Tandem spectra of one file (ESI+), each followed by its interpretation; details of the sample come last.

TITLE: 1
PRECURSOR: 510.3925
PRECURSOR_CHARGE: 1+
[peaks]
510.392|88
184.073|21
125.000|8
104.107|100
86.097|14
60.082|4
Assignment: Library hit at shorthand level: LPC O-18:0 | C26H56NO6P | [M+H]+. Eluted at 788 s.
Fragment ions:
m/z 60.082 C3H10N+
m/z 86.097 C5H12N+
m/z 104.107 C5H14NO+
m/z 125.000 C2H6O4P+
m/z 510.392 precursor

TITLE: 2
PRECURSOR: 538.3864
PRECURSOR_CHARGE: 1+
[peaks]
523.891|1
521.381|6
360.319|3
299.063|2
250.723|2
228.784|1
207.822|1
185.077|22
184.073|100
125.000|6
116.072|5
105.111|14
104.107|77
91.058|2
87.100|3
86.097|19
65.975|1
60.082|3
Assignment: Lipid: LPC 19:0 (C27H56NO7P, [M+H]+). Branching and the place of the chain on the backbone are not determined. Eluted at 792 s.
Fragment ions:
m/z 86.097 C5H12N+
m/z 104.107 C5H14NO+
m/z 116.072 C5H10NO2+
m/z 125.000 C2H6O4P+

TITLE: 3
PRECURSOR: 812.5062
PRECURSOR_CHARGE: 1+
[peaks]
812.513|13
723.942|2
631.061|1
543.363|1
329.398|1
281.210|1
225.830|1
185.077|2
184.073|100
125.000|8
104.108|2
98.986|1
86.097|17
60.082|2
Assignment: Unassigned. Eluted at 792 s.

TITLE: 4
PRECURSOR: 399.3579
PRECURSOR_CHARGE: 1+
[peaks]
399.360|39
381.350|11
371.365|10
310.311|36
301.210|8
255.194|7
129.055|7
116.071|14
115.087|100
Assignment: C23H47N2O3+; most likely C23H46N2O3 as [M+H]+. No structure assigned. Eluted at 796 s.
Fragment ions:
m/z 115.087 C5H11N2O+
m/z 116.071 C5H10NO2+
m/z 129.055 C6H9O3+
m/z 310.311 C20H40NO+ (loss of C3H7NO2)
m/z 371.365 C22H47N2O2+ (loss of CO)
m/z 381.350 C23H45N2O2+ (loss of H2O)
m/z 399.360 precursor

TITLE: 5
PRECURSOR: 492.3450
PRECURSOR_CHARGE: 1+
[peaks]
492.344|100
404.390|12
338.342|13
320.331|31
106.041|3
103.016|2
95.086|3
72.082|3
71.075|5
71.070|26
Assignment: Composition C25H51NO6P+; not identified further. Eluted at 799 s.
Fragment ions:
m/z 72.082 C4H10N+
m/z 95.086 C7H11+
m/z 320.331 C22H42N+
m/z 338.342 C22H44NO+
m/z 492.344 precursor

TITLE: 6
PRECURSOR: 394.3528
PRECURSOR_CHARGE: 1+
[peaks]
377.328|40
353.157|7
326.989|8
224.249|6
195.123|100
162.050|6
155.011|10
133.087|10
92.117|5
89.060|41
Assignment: C21H48NO5+; most likely C21H44O5 as [M+NH4]+. No structure assigned. Likely class: Organooxygen compounds. Eluted at 799 s.
Fragment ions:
m/z 195.123 C8H19O5+
m/z 377.328 C21H45O5+ (loss of NH3)
Chance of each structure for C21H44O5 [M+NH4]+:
2-[2-[2-(2-tridecoxyethoxy)ethoxy]ethoxy]ethanol, CCCCCCCCCCCCCOCCOCCOCCOCCO, p=13%
2-[2-[2-[2-(11-methyldodecoxy)ethoxy]ethoxy]ethoxy]ethanol, CC(C)CCCCCCCCCCOCCOCCOCCOCCO, p=3%
other, p=84%

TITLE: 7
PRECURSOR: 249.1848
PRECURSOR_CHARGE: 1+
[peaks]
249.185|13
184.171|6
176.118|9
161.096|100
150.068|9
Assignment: Composition C16H25O2+; not identified further. Eluted at 800 s.
Fragment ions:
m/z 161.096 C11H13O+ (loss of C5H12O)
m/z 249.185 precursor
Chance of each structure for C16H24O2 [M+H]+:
2,5-bis(2-methylbutan-2-yl)cyclohexa-2,5-diene-1,4-dione, CCC(C)(C)C1=CC(=O)C(C(C)(C)CC)=CC1=O, p=28%
1-(2,2-dimethyl-3H-1-benzofuran-5-yl)-2-methylpentan-1-ol, CCCC(C)C(O)c1ccc2c(c1)CC(C)(C)O2, p=4%
other, p=68%

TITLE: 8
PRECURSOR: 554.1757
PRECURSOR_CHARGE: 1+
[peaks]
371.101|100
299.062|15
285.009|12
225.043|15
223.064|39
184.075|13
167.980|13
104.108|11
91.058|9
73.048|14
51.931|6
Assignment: Not annotated. Eluted at 801 s.

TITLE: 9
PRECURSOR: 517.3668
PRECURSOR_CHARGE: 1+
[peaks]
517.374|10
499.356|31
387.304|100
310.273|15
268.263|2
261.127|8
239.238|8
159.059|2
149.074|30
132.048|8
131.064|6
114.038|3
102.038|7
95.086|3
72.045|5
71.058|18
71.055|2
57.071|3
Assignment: C27H53N2O5S+; most likely C27H52N2O5S as [M+H]+. No structure assigned. Eluted at 803 s.
Fragment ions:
m/z 72.045 C3H6NO+
m/z 102.038 C4H8NS+
m/z 131.064 C5H11N2S+
m/z 132.048 C5H10NOS+
m/z 149.074 C5H13N2OS+
m/z 239.238 C16H31O+
m/z 261.127 C11H21N2O3S+
m/z 387.304 C24H39N2O2+
m/z 499.356 C27H51N2O4S+ (loss of H2O)
m/z 517.374 precursor
Chance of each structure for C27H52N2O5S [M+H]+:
CCCCCCCCCCCCCCCC(=O)SCCNC(=O)CCNC(=O)C(O)C(C)(C)CO (in silico), p=14%
CC(C)CCCCCCCCCCCCC(=O)SCCNC(=O)CCNC(=O)C(O)C(C)(C)CO (in silico), p=3%
other, p=83%

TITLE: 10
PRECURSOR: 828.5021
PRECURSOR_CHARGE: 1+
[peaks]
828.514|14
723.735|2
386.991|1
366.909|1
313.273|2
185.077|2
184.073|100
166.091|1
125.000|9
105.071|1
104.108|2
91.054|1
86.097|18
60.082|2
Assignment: Unknown. Eluted at 804 s.

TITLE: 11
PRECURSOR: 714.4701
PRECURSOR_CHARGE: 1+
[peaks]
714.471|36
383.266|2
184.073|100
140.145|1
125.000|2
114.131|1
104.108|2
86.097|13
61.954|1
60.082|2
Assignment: Composition C38H69NO9P+; not identified further. Eluted at 805 s.
Fragment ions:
m/z 86.097 C5H12N+
m/z 714.471 precursor

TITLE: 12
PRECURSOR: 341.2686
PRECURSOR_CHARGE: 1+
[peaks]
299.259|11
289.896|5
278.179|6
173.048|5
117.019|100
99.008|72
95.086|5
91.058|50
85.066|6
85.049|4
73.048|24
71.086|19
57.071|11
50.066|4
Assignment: C20H37O4+; most likely C20H36O4 as [M+H]+. No structure assigned. Likely class: Fatty Acyls. Eluted at 806 s.
Fragment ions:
m/z 57.071 C4H9+
m/z 71.086 C5H11+
m/z 85.066 C5H9O+
m/z 95.086 C7H11+
m/z 99.008 C4H3O3+
m/z 117.019 C4H5O4+
m/z 299.259 C18H35O3+ (loss of C2H2O)
Chance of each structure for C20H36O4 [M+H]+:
1-O-pentyl 4-O-undecyl (Z)-but-2-enedioate, CCCCCCCCCCCOC(=O)C=CC(=O)OCCCCC, p=12%
Bis(2-ethylhexyl), CCCCC(CC)COC(=O)C=CC(=O)OCC(CC)CCCC, p=12%
4-hexadecoxy-4-oxobut-2-enoic acid, CCCCCCCCCCCCCCCCOC(=O)C=CC(=O)O, p=4%
bis(2,4,4-trimethylpentyl) (E)-but-2-enedioate, CC(COC(=O)C=CC(=O)OCC(C)CC(C)(C)C)CC(C)(C)C, p=4%
2-Butenedioic acid (2Z)-, dioctyl ester, CCCCCCCCOC(=O)C=CC(=O)OCCCCCCCC, p=3%
other, p=65%

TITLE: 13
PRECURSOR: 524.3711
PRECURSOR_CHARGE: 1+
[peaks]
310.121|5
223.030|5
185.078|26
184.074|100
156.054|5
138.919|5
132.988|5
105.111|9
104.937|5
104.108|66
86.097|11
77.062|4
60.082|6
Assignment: LPC 18:0, C26H54NO7P, [M+H]+; lysophosphatidylcholine by its class-specific fragments. Branching and the place of the chain on the backbone are not determined. Eluted at 806 s.
Fragment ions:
m/z 60.082 C3H10N+
m/z 86.097 C5H12N+
m/z 104.108 C5H14NO+

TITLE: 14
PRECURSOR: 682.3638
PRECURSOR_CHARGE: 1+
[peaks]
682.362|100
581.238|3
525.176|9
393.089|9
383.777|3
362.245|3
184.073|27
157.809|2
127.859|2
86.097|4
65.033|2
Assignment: No annotation. Eluted at 807 s.

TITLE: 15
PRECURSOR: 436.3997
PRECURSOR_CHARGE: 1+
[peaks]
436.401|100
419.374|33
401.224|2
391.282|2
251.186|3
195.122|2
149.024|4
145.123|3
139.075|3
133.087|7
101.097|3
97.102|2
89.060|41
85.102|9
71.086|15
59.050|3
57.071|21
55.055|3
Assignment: C24H54NO5+; most likely C24H50O5 as [M+NH4]+. No structure assigned. Likely class: Organooxygen compounds. Eluted at 807 s.
Fragment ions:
m/z 55.055 C4H7+
m/z 57.071 C4H9+
m/z 59.050 C3H7O+
m/z 71.086 C5H11+
m/z 85.102 C6H13+
m/z 97.102 C7H13+
m/z 101.097 C6H13O+
m/z 139.075 C8H11O2+
m/z 145.123 C8H17O2+
m/z 251.186 C12H27O5+
m/z 419.374 C24H51O5+ (loss of NH3)
m/z 436.401 precursor
Chance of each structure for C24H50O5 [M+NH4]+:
2-[2-[2-(2-hexadecoxyethoxy)ethoxy]ethoxy]ethanol, CCCCCCCCCCCCCCCCOCCOCCOCCOCCO, p=49%
other, p=51%

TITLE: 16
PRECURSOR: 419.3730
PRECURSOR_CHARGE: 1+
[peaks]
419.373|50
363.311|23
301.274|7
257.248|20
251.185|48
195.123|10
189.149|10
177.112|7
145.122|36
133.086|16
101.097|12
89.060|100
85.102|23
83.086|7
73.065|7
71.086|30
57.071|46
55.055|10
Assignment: Composition C24H51O5+; not identified further. May be an in-source fragment of scan 15. Eluted at 810 s.
Fragment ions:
m/z 55.055 C4H7+
m/z 57.071 C4H9+
m/z 71.086 C5H11+
m/z 73.065 C4H9O+
m/z 83.086 C6H11+
m/z 85.102 C6H13+
m/z 101.097 C6H13O+
m/z 145.122 C8H17O2+
m/z 189.149 C10H21O3+
m/z 195.123 C8H19O5+
m/z 251.185 C12H27O5+
m/z 257.248 C16H33O2+
m/z 301.274 C18H37O3+
m/z 363.311 C20H43O5+ (loss of C4H8)
m/z 419.373 precursor

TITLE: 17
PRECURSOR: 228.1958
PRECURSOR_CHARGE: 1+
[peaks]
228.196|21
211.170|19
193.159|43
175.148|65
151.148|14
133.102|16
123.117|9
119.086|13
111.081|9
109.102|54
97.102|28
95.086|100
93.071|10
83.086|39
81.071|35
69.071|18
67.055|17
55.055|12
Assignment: Composition C13H26NO2+; not identified further. Eluted at 811 s.
Fragment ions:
m/z 55.055 C4H7+
m/z 67.055 C5H7+
m/z 69.071 C5H9+
m/z 81.071 C6H9+
m/z 83.086 C6H11+
m/z 93.071 C7H9+
m/z 95.086 C7H11+
m/z 97.102 C7H13+
m/z 109.102 C8H13+
m/z 111.081 C7H11O+
m/z 119.086 C9H11+
m/z 123.117 C9H15+
m/z 133.102 C10H13+ (loss of C3H13NO2)
m/z 151.148 C11H19+ (loss of C2H7NO2)
m/z 175.148 C13H19+ (loss of 2 H2O + NH3)
m/z 193.159 C13H21O+ (loss of H2O + NH3)
m/z 211.170 C13H23O2+ (loss of NH3)
m/z 228.196 precursor

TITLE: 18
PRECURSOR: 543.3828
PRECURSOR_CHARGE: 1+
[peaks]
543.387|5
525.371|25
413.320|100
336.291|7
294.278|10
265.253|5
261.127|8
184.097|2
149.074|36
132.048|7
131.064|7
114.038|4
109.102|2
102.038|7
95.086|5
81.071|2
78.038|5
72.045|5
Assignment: C29H55N2O5S+; most likely C29H54N2O5S as [M+H]+. No structure assigned. Eluted at 812 s.
Fragment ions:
m/z 72.045 C3H6NO+
m/z 78.038 C2H8NS+
m/z 95.086 C7H11+
m/z 102.038 C4H8NS+
m/z 114.038 C5H8NS+
m/z 131.064 C5H11N2S+
m/z 132.048 C5H10NOS+
m/z 149.074 C5H13N2OS+
m/z 261.127 C11H21N2O3S+
m/z 265.253 C18H33O+
m/z 336.291 C21H38NO2+
m/z 413.320 C23H45N2O2S+
m/z 543.387 precursor
Chance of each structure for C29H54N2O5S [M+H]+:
CCCCCCCCC=CCCCCCCCC(=O)SCCNC(=O)CCNC(=O)C(O)C(C)(C)CO (in silico), p=17%
other, p=83%

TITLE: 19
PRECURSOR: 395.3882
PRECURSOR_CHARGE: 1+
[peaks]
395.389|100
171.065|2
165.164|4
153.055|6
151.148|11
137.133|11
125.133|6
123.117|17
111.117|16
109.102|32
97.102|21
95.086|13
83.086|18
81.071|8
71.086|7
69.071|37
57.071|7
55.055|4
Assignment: Composition C26H51O2+; not identified further. Eluted at 812 s.
Fragment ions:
m/z 55.055 C4H7+
m/z 57.071 C4H9+
m/z 69.071 C5H9+
m/z 71.086 C5H11+
m/z 81.071 C6H9+
m/z 83.086 C6H11+
m/z 95.086 C7H11+
m/z 97.102 C7H13+
m/z 109.102 C8H13+
m/z 111.117 C8H15+
m/z 123.117 C9H15+
m/z 125.133 C9H17+
m/z 137.133 C10H17+
m/z 151.148 C11H19+
m/z 165.164 C12H21+
m/z 395.389 precursor

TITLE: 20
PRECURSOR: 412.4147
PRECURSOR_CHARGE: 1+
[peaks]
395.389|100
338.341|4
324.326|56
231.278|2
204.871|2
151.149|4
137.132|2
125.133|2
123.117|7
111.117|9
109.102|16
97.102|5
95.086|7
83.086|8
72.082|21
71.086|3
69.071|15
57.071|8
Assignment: Composition C26H54NO2+; not identified further. Eluted at 813 s.
Fragment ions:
m/z 57.071 C4H9+
m/z 69.071 C5H9+
m/z 83.086 C6H11+
m/z 95.086 C7H11+
m/z 97.102 C7H13+
m/z 109.102 C8H13+
m/z 111.117 C8H15+
m/z 123.117 C9H15+
m/z 395.389 C26H51O2+ (loss of NH3)

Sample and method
Organism or sample type: Mus musculus
Instrument: Q Exactive
Method: reverse phase LC, Q Exactive, positive mode
Genotype: wild type
Material: whole brain
Extract: chloroform lipid extract, 3x diluted
Study: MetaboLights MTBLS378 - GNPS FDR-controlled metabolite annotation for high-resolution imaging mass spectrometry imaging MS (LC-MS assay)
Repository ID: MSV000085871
